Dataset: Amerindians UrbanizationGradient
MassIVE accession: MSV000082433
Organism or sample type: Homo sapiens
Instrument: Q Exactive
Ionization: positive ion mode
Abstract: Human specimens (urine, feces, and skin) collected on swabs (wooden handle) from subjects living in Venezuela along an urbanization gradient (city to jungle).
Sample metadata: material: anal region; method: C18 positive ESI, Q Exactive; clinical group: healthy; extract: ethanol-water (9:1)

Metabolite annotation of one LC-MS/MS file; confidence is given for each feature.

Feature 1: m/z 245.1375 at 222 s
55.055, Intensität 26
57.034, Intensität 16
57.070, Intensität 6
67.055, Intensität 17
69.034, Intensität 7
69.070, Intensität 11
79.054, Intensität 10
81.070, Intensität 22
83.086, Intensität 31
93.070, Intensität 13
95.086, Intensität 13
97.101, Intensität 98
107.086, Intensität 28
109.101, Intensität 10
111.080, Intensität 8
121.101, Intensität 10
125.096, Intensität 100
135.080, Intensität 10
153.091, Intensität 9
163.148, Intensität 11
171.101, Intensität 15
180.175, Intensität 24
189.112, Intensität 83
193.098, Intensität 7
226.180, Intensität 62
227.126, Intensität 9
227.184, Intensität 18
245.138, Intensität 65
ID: Ion formula probably C12H21O5+.
Peak formulas, by exact mass: m/z 55.055 C4H7+; m/z 57.034 C3H5O+; m/z 57.070 C4H9+; m/z 67.055 C5H7+; m/z 69.034 C4H5O+; m/z 69.070 C5H9+; m/z 79.054 C6H7+; m/z 81.070 C6H9+; m/z 83.086 C6H11+; m/z 93.070 C7H9+; m/z 95.086 C7H11+; m/z 97.101 C7H13+; m/z 107.086 C8H11+; m/z 109.101 C8H13+; m/z 111.080 C7H11O+; m/z 135.080 C9H11O+; m/z 153.091 C9H13O2+ loss of C3H8O3; m/z 171.101 C9H15O3+ loss of C3H6O2; m/z 189.112 C9H17O4+ loss of C3H4O; m/z 245.138 C12H21O5+ (precursor)

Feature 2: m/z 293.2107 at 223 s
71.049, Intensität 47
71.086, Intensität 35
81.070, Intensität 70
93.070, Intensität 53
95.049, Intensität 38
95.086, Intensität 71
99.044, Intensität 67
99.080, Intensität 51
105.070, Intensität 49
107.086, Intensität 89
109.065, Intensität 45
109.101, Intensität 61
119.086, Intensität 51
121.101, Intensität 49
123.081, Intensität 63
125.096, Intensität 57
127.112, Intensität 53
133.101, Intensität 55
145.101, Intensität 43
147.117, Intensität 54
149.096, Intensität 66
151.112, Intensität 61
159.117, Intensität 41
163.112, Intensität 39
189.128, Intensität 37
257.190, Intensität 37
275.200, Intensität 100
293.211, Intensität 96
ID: Ion formula C18H29O3+; adduct and structure open.
Peak formulas, by exact mass: m/z 71.049 C4H7O+; m/z 71.086 C5H11+; m/z 81.070 C6H9+; m/z 93.070 C7H9+; m/z 95.049 C6H7O+; m/z 95.086 C7H11+; m/z 99.044 C5H7O2+; m/z 99.080 C6H11O+; m/z 105.070 C8H9+; m/z 107.086 C8H11+; m/z 109.065 C7H9O+; m/z 109.101 C8H13+; m/z 119.086 C9H11+; m/z 127.112 C8H15O+; m/z 145.101 C11H13+; m/z 147.117 C11H15+; m/z 149.096 C10H13O+; m/z 151.112 C10H15O+; m/z 159.117 C12H15+; m/z 163.112 C11H15O+; m/z 189.128 C13H17O+; m/z 257.190 C18H25O+ loss of 2 H2O; m/z 275.200 C18H27O2+ loss of H2O; m/z 293.211 C18H29O3+ (precursor)

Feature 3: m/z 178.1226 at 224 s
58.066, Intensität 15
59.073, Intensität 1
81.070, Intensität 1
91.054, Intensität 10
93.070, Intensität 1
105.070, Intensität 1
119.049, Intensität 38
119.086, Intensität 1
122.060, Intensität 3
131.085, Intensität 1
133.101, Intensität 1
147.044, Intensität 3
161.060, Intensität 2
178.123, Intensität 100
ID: Ion formula C11H16NO+; adduct and structure open.
Structure candidates for C11H16NO [M]+, most likely first: (2-formylphenyl)methyl-trimethylazanium, C[N+](C)(C)Cc1ccccc1C=O 0.16; trimethyl(phenacyl)azanium, C[N+](C)(C)CC(=O)c1ccccc1 0.09; (3-formylphenyl)methyl-trimethylazanium, C[N+](C)(C)Cc1cccc(C=O)c1 0.06; other 0.69
Peak formulas, by exact mass: m/z 58.066 C3H8N+; m/z 91.054 C7H7+ loss of C4H9NO; m/z 119.049 C8H7O+ loss of C3H9N; m/z 122.060 C7H8NO+ loss of C4H8; m/z 178.123 C11H16NO+ (precursor)

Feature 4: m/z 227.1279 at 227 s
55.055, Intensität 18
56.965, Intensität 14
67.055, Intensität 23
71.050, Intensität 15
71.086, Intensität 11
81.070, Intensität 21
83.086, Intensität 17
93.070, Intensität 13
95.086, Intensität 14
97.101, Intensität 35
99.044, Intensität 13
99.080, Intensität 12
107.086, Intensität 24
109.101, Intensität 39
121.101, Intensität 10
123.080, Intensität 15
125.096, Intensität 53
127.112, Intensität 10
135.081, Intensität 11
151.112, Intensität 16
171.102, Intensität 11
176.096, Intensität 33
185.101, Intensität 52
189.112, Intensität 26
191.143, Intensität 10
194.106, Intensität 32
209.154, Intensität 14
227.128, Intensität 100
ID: Ion formula C12H19O4+; adduct and structure open. May be an in-source fragment.
Peak formulas, by exact mass: m/z 55.055 C4H7+; m/z 67.055 C5H7+; m/z 71.050 C4H7O+; m/z 71.086 C5H11+; m/z 81.070 C6H9+; m/z 83.086 C6H11+; m/z 93.070 C7H9+; m/z 95.086 C7H11+; m/z 97.101 C7H13+; m/z 99.044 C5H7O2+; m/z 99.080 C6H11O+; m/z 107.086 C8H11+; m/z 109.101 C8H13+; m/z 127.112 C8H15O+; m/z 135.081 C9H11O+ loss of C3H8O3; m/z 151.112 C10H15O+ loss of C2H4O3; m/z 171.102 C9H15O3+ loss of C3H4O; m/z 189.112 C9H17O4+ loss of C3H2; m/z 227.128 C12H19O4+ (precursor)

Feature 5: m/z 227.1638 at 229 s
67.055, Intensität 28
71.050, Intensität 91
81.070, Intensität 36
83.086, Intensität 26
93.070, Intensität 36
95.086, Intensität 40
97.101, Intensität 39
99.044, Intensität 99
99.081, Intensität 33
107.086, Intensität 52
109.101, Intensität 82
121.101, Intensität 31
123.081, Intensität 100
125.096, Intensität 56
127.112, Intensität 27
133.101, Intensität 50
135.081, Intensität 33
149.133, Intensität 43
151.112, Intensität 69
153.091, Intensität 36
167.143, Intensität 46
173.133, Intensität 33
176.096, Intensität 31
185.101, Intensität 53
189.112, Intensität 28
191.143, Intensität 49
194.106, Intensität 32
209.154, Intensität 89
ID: Ion formula C13H23O3+; adduct and structure open.
Peak formulas, by exact mass: m/z 67.055 C5H7+; m/z 71.050 C4H7O+; m/z 81.070 C6H9+; m/z 83.086 C6H11+; m/z 93.070 C7H9+; m/z 95.086 C7H11+; m/z 97.101 C7H13+; m/z 99.044 C5H7O2+; m/z 99.081 C6H11O+; m/z 107.086 C8H11+; m/z 109.101 C8H13+; m/z 127.112 C8H15O+; m/z 149.133 C11H17+ loss of C2H6O3; m/z 151.112 C10H15O+ loss of C3H8O2; m/z 153.091 C9H13O2+ loss of C4H10O; m/z 167.143 C11H19O+ loss of C2H4O2; m/z 173.133 C13H17+ loss of 3 H2O; m/z 191.143 C13H19O+ loss of 2 H2O; m/z 209.154 C13H21O2+ loss of H2O

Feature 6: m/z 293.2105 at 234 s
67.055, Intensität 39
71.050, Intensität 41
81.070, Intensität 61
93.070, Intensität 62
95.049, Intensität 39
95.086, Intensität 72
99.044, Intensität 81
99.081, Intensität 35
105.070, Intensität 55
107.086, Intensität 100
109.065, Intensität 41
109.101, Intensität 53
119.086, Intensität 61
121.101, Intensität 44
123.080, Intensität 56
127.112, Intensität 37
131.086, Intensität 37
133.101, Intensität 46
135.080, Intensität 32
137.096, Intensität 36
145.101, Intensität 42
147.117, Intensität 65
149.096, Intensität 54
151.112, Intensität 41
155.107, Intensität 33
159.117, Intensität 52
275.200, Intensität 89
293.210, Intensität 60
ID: Ion formula C18H29O3+; adduct and structure open. Likely class: Fatty Acyls.
Peak formulas, by exact mass: m/z 67.055 C5H7+; m/z 71.050 C4H7O+; m/z 81.070 C6H9+; m/z 93.070 C7H9+; m/z 95.049 C6H7O+; m/z 95.086 C7H11+; m/z 99.044 C5H7O2+; m/z 99.081 C6H11O+; m/z 105.070 C8H9+; m/z 107.086 C8H11+; m/z 109.065 C7H9O+; m/z 109.101 C8H13+; m/z 119.086 C9H11+; m/z 127.112 C8H15O+; m/z 131.086 C10H11+; m/z 135.080 C9H11O+; m/z 137.096 C9H13O+; m/z 145.101 C11H13+; m/z 147.117 C11H15+; m/z 149.096 C10H13O+; m/z 151.112 C10H15O+; m/z 155.107 C9H15O2+; m/z 159.117 C12H15+; m/z 275.200 C18H27O2+ loss of H2O; m/z 293.210 C18H29O3+ (precursor)

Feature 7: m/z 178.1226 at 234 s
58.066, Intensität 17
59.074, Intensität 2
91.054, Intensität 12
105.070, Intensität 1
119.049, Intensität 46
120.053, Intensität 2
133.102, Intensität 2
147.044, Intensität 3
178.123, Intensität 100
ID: Ion formula C11H16NO+; adduct and structure open.
Structure candidates for C11H16NO [M]+, most likely first: (2-formylphenyl)methyl-trimethylazanium, C[N+](C)(C)Cc1ccccc1C=O 0.16; trimethyl(phenacyl)azanium, C[N+](C)(C)CC(=O)c1ccccc1 0.09; (3-formylphenyl)methyl-trimethylazanium, C[N+](C)(C)Cc1cccc(C=O)c1 0.06; other 0.69
Peak formulas, by exact mass: m/z 58.066 C3H8N+; m/z 91.054 C7H7+ loss of C4H9NO; m/z 119.049 C8H7O+ loss of C3H9N; m/z 178.123 C11H16NO+ (precursor)

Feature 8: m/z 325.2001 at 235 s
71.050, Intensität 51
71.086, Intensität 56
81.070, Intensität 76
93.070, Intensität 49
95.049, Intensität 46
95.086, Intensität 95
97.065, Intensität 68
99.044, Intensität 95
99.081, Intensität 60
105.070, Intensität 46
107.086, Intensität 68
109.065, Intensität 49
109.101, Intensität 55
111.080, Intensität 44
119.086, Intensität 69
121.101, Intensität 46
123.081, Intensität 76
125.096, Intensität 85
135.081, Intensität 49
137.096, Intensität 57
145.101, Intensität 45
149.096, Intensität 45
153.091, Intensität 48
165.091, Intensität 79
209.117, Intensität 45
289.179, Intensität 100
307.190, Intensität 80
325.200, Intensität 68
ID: Ion formula C18H29O5+; adduct and structure open.
Peak formulas, by exact mass: m/z 71.050 C4H7O+; m/z 71.086 C5H11+; m/z 81.070 C6H9+; m/z 93.070 C7H9+; m/z 95.049 C6H7O+; m/z 95.086 C7H11+; m/z 97.065 C6H9O+; m/z 99.044 C5H7O2+; m/z 99.081 C6H11O+; m/z 105.070 C8H9+; m/z 107.086 C8H11+; m/z 109.065 C7H9O+; m/z 109.101 C8H13+; m/z 111.080 C7H11O+; m/z 119.086 C9H11+; m/z 135.081 C9H11O+; m/z 137.096 C9H13O+; m/z 145.101 C11H13+; m/z 149.096 C10H13O+; m/z 153.091 C9H13O2+; m/z 165.091 C10H13O2+; m/z 209.117 C12H17O3+; m/z 289.179 C18H25O3+ loss of 2 H2O; m/z 307.190 C18H27O4+ loss of H2O; m/z 325.200 C18H29O5+ (precursor)

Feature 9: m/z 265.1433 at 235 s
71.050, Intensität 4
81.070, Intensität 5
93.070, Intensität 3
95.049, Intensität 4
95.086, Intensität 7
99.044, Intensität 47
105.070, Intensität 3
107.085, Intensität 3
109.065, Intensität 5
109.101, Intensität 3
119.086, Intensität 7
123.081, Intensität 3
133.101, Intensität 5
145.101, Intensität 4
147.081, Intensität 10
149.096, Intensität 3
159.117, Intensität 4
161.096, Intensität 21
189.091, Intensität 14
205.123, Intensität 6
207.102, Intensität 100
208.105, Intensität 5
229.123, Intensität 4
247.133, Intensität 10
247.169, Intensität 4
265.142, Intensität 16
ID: Ion formula C15H21O4+; adduct and structure open.
Peak formulas, by exact mass: m/z 71.050 C4H7O+; m/z 81.070 C6H9+; m/z 95.086 C7H11+; m/z 99.044 C5H7O2+; m/z 109.065 C7H9O+; m/z 119.086 C9H11+; m/z 145.101 C11H13+; m/z 147.081 C10H11O+; m/z 161.096 C11H13O+; m/z 189.091 C12H13O2+ loss of C3H8O2; m/z 205.123 C13H17O2+ loss of C2H4O2; m/z 207.102 C12H15O3+ loss of C3H6O; m/z 247.133 C15H19O3+ loss of H2O; m/z 265.142 C15H21O4+ (precursor)

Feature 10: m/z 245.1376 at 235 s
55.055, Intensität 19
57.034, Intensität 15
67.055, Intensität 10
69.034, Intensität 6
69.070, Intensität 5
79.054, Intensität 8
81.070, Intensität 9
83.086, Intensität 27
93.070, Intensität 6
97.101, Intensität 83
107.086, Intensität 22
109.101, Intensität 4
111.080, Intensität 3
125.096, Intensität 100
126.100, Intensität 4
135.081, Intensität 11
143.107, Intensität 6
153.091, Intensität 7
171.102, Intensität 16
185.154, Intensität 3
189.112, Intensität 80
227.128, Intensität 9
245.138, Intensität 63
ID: Ion formula C12H21O5+; adduct and structure open.
Peak formulas, by exact mass: m/z 55.055 C4H7+; m/z 57.034 C3H5O+; m/z 67.055 C5H7+; m/z 69.034 C4H5O+; m/z 69.070 C5H9+; m/z 79.054 C6H7+; m/z 81.070 C6H9+; m/z 83.086 C6H11+; m/z 93.070 C7H9+; m/z 97.101 C7H13+; m/z 107.086 C8H11+; m/z 109.101 C8H13+; m/z 135.081 C9H11O+; m/z 143.107 C8H15O2+; m/z 153.091 C9H13O2+ loss of C3H8O3; m/z 171.102 C9H15O3+ loss of C3H6O2; m/z 189.112 C9H17O4+ loss of C3H4O; m/z 227.128 C12H19O4+ loss of H2O; m/z 245.138 C12H21O5+ (precursor)

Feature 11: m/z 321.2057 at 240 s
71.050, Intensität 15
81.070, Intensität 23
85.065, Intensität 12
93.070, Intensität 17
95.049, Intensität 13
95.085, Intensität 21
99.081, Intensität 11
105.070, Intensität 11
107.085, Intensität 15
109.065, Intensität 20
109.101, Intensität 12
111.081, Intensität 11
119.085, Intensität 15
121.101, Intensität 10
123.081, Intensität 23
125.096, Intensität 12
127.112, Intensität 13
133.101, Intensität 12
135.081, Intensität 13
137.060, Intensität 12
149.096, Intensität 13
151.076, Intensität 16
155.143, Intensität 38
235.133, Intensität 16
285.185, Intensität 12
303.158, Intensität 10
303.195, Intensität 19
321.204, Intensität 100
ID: Ion formula C19H29O4+; adduct and structure open.
Peak formulas, by exact mass: m/z 71.050 C4H7O+; m/z 81.070 C6H9+; m/z 85.065 C5H9O+; m/z 93.070 C7H9+; m/z 95.049 C6H7O+; m/z 95.085 C7H11+; m/z 99.081 C6H11O+; m/z 105.070 C8H9+; m/z 107.085 C8H11+; m/z 109.065 C7H9O+; m/z 109.101 C8H13+; m/z 111.081 C7H11O+; m/z 119.085 C9H11+; m/z 127.112 C8H15O+; m/z 135.081 C9H11O+; m/z 137.060 C8H9O2+; m/z 149.096 C10H13O+; m/z 151.076 C9H11O2+; m/z 155.143 C10H19O+; m/z 235.133 C14H19O3+ loss of C5H10O; m/z 285.185 C19H25O2+ loss of 2 H2O; m/z 303.195 C19H27O3+ loss of H2O; m/z 321.204 C19H29O4+ (precursor)

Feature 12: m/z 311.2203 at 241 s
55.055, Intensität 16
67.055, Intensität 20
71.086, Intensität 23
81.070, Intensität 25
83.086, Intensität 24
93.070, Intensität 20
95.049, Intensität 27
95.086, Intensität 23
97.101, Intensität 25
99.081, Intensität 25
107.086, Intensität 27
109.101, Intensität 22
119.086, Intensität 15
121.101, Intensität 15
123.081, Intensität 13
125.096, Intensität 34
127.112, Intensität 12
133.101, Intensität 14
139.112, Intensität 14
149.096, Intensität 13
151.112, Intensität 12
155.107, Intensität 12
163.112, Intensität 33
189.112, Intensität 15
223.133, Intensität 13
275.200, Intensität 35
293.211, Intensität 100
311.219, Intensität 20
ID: Ion formula C18H31O4+; adduct and structure open.
Peak formulas, by exact mass: m/z 55.055 C4H7+; m/z 67.055 C5H7+; m/z 71.086 C5H11+; m/z 81.070 C6H9+; m/z 83.086 C6H11+; m/z 93.070 C7H9+; m/z 95.049 C6H7O+; m/z 95.086 C7H11+; m/z 97.101 C7H13+; m/z 99.081 C6H11O+; m/z 107.086 C8H11+; m/z 109.101 C8H13+; m/z 119.086 C9H11+; m/z 127.112 C8H15O+; m/z 139.112 C9H15O+; m/z 149.096 C10H13O+; m/z 151.112 C10H15O+; m/z 155.107 C9H15O2+; m/z 163.112 C11H15O+; m/z 189.112 C9H17O4+; m/z 223.133 C13H19O3+ loss of C5H12O; m/z 275.200 C18H27O2+ loss of 2 H2O; m/z 293.211 C18H29O3+ loss of H2O; m/z 311.219 C18H31O4+ (precursor)

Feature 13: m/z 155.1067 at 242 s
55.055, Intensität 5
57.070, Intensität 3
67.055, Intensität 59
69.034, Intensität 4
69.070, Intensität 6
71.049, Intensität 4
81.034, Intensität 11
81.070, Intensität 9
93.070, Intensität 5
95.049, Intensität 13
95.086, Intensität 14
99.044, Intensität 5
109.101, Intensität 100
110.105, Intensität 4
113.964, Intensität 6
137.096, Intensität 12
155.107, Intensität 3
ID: Ion formula C9H15O2+; adduct and structure open.
Peak formulas, by exact mass: m/z 55.055 C4H7+; m/z 67.055 C5H7+ loss of C4H8O2; m/z 69.034 C4H5O+ loss of C5H10O; m/z 69.070 C5H9+ loss of C4H6O2; m/z 81.034 C5H5O+ loss of C4H10O; m/z 81.070 C6H9+ loss of C3H6O2; m/z 93.070 C7H9+ loss of C2H6O2; m/z 95.049 C6H7O+ loss of C3H8O; m/z 95.086 C7H11+ loss of C2H4O2; m/z 99.044 C5H7O2+ loss of C4H8; m/z 109.101 C8H13+ loss of CH2O2; m/z 137.096 C9H13O+ loss of H2O; m/z 155.107 C9H15O2+ (precursor)

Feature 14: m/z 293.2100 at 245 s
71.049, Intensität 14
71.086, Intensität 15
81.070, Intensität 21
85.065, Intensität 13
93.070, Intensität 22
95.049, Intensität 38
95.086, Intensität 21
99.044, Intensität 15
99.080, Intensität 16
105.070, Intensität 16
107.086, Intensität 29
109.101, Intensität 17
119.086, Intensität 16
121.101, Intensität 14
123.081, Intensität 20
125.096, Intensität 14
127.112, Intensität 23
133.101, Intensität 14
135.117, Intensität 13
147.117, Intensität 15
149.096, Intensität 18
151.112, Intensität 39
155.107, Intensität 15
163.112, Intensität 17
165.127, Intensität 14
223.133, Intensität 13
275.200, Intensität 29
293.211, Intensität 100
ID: Ion formula C18H29O3+; adduct and structure open.
Peak formulas, by exact mass: m/z 71.049 C4H7O+; m/z 71.086 C5H11+; m/z 81.070 C6H9+; m/z 85.065 C5H9O+; m/z 93.070 C7H9+; m/z 95.049 C6H7O+; m/z 95.086 C7H11+; m/z 99.044 C5H7O2+; m/z 99.080 C6H11O+; m/z 105.070 C8H9+; m/z 107.086 C8H11+; m/z 109.101 C8H13+; m/z 119.086 C9H11+; m/z 127.112 C8H15O+; m/z 135.117 C10H15+; m/z 147.117 C11H15+; m/z 149.096 C10H13O+; m/z 151.112 C10H15O+; m/z 155.107 C9H15O2+; m/z 163.112 C11H15O+; m/z 165.127 C11H17O+; m/z 223.133 C13H19O3+ loss of C5H10; m/z 275.200 C18H27O2+ loss of H2O; m/z 293.211 C18H29O3+ (precursor)

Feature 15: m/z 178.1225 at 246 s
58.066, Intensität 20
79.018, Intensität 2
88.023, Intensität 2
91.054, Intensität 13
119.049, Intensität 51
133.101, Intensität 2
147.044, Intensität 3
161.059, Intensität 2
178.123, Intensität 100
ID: Ion formula C11H16NO+; adduct and structure open.
Structure candidates for C11H16NO [M]+, most likely first: (2-formylphenyl)methyl-trimethylazanium, C[N+](C)(C)Cc1ccccc1C=O 0.16; trimethyl(phenacyl)azanium, C[N+](C)(C)CC(=O)c1ccccc1 0.09; (3-formylphenyl)methyl-trimethylazanium, C[N+](C)(C)Cc1cccc(C=O)c1 0.06; other 0.69
Peak formulas, by exact mass: m/z 58.066 C3H8N+; m/z 91.054 C7H7+ loss of C4H9NO; m/z 119.049 C8H7O+ loss of C3H9N; m/z 178.123 C11H16NO+ (precursor)

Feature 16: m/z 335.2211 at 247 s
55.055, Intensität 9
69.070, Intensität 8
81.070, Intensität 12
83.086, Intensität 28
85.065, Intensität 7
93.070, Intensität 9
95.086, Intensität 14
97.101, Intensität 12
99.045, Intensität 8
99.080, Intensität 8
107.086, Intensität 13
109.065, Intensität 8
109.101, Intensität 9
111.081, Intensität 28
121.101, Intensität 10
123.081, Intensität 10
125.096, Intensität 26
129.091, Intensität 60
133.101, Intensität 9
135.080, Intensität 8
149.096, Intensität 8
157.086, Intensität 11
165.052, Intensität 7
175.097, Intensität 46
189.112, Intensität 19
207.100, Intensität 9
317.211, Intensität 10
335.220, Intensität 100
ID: Ion formula probably C20H31O4+.
Peak formulas, by exact mass: m/z 55.055 C4H7+; m/z 69.070 C5H9+; m/z 81.070 C6H9+; m/z 83.086 C6H11+; m/z 85.065 C5H9O+; m/z 93.070 C7H9+; m/z 95.086 C7H11+; m/z 97.101 C7H13+; m/z 99.045 C5H7O2+; m/z 99.080 C6H11O+; m/z 107.086 C8H11+; m/z 109.065 C7H9O+; m/z 109.101 C8H13+; m/z 111.081 C7H11O+; m/z 129.091 C7H13O2+; m/z 135.080 C9H11O+; m/z 149.096 C10H13O+; m/z 157.086 C8H13O3+; m/z 175.097 C8H15O4+; m/z 189.112 C9H17O4+; m/z 317.211 C20H29O3+ loss of H2O; m/z 335.220 C20H31O4+ (precursor)

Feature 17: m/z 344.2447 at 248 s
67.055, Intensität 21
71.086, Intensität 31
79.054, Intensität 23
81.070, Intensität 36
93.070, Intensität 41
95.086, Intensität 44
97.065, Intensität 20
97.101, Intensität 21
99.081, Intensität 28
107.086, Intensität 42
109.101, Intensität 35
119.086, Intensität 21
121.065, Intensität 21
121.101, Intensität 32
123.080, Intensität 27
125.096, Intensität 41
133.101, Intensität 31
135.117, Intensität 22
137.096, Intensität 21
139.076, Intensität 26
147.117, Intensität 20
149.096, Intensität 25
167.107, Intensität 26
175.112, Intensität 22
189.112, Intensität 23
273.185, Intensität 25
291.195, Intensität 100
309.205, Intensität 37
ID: C18H34NO5+; most likely C18H30O5 as [M+NH4]+. No structure assigned.
Peak formulas, by exact mass: m/z 67.055 C5H7+; m/z 71.086 C5H11+; m/z 79.054 C6H7+; m/z 81.070 C6H9+; m/z 93.070 C7H9+; m/z 95.086 C7H11+; m/z 97.065 C6H9O+; m/z 97.101 C7H13+; m/z 99.081 C6H11O+; m/z 107.086 C8H11+; m/z 109.101 C8H13+; m/z 119.086 C9H11+; m/z 121.065 C8H9O+; m/z 135.117 C10H15+; m/z 137.096 C9H13O+; m/z 139.076 C8H11O2+; m/z 147.117 C11H15+; m/z 149.096 C10H13O+; m/z 167.107 C10H15O2+; m/z 175.112 C12H15O+; m/z 189.112 C9H17O4+; m/z 273.185 C18H25O2+ loss of H9NO3; m/z 291.195 C18H27O3+ loss of 2 H2O + NH3; m/z 309.205 C18H29O4+ loss of H2O + NH3

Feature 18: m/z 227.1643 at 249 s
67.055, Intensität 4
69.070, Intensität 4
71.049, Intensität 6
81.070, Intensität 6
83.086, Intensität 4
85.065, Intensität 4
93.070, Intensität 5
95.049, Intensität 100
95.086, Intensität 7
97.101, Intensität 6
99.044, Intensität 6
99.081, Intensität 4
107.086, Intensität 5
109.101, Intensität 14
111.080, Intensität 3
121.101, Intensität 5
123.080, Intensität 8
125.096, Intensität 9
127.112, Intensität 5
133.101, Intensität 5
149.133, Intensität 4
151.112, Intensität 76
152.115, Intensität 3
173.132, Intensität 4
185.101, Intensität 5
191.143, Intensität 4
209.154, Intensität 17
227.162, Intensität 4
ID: C13H23O3+; most likely C13H22O3 as [M+H]+. No structure assigned.
Structure candidates for C13H22O3 [M+H]+, most likely first: tridecane-2,5,8-trione, CCCCCC(=O)CCC(=O)CCC(C)=O 0.10; other 0.90
Peak formulas, by exact mass: m/z 67.055 C5H7+; m/z 71.049 C4H7O+; m/z 81.070 C6H9+; m/z 83.086 C6H11+; m/z 93.070 C7H9+; m/z 95.049 C6H7O+; m/z 95.086 C7H11+; m/z 97.101 C7H13+; m/z 99.044 C5H7O2+; m/z 99.081 C6H11O+; m/z 107.086 C8H11+; m/z 109.101 C8H13+; m/z 127.112 C8H15O+; m/z 151.112 C10H15O+ loss of C3H8O2; m/z 173.132 C13H17+ loss of 3 H2O; m/z 191.143 C13H19O+ loss of 2 H2O; m/z 209.154 C13H21O2+ loss of H2O; m/z 227.162 C13H23O3+ (precursor)

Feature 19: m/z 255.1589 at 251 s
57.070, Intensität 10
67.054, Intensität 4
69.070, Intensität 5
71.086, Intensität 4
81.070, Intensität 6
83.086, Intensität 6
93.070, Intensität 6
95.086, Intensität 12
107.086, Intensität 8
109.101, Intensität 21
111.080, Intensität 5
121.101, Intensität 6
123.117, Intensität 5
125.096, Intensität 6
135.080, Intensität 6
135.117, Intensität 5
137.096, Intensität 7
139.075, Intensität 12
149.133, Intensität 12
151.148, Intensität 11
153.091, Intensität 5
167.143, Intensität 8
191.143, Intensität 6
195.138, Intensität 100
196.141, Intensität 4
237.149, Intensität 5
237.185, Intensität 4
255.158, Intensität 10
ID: Ion formula C14H23O4+; adduct and structure open.
Peak formulas, by exact mass: m/z 57.070 C4H9+; m/z 67.054 C5H7+; m/z 69.070 C5H9+; m/z 71.086 C5H11+; m/z 81.070 C6H9+; m/z 83.086 C6H11+; m/z 93.070 C7H9+; m/z 95.086 C7H11+; m/z 107.086 C8H11+; m/z 109.101 C8H13+; m/z 111.080 C7H11O+; m/z 123.117 C9H15+; m/z 135.080 C9H11O+; m/z 135.117 C10H15+; m/z 137.096 C9H13O+; m/z 139.075 C8H11O2+; m/z 149.133 C11H17+; m/z 151.148 C11H19+; m/z 153.091 C9H13O2+; m/z 167.143 C11H19O+ loss of C3H4O3; m/z 191.143 C13H19O+ loss of CH2O2 + H2O; m/z 195.138 C12H19O2+ loss of C2H4O2; m/z 237.149 C14H21O3+ loss of H2O; m/z 255.158 C14H23O4+ (precursor)

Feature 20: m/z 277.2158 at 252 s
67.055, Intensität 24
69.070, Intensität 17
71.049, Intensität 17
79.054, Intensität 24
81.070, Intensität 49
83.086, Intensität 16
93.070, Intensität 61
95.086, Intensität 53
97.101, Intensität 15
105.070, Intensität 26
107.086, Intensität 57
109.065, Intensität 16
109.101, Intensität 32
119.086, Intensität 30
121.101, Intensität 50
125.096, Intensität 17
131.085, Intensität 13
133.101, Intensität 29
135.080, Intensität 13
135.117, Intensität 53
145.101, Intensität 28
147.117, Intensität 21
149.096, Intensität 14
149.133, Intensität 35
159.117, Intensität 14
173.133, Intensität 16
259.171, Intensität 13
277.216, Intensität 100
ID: Ion formula C18H29O2+; adduct and structure open.
Peak formulas, by exact mass: m/z 67.055 C5H7+; m/z 69.070 C5H9+; m/z 71.049 C4H7O+; m/z 79.054 C6H7+; m/z 81.070 C6H9+; m/z 83.086 C6H11+; m/z 93.070 C7H9+; m/z 95.086 C7H11+; m/z 97.101 C7H13+; m/z 105.070 C8H9+; m/z 107.086 C8H11+; m/z 109.065 C7H9O+; m/z 109.101 C8H13+; m/z 119.086 C9H11+; m/z 131.085 C10H11+; m/z 135.080 C9H11O+; m/z 135.117 C10H15+; m/z 145.101 C11H13+; m/z 147.117 C11H15+; m/z 149.096 C10H13O+; m/z 149.133 C11H17+; m/z 159.117 C12H15+; m/z 173.133 C13H17+; m/z 277.216 C18H29O2+ (precursor)
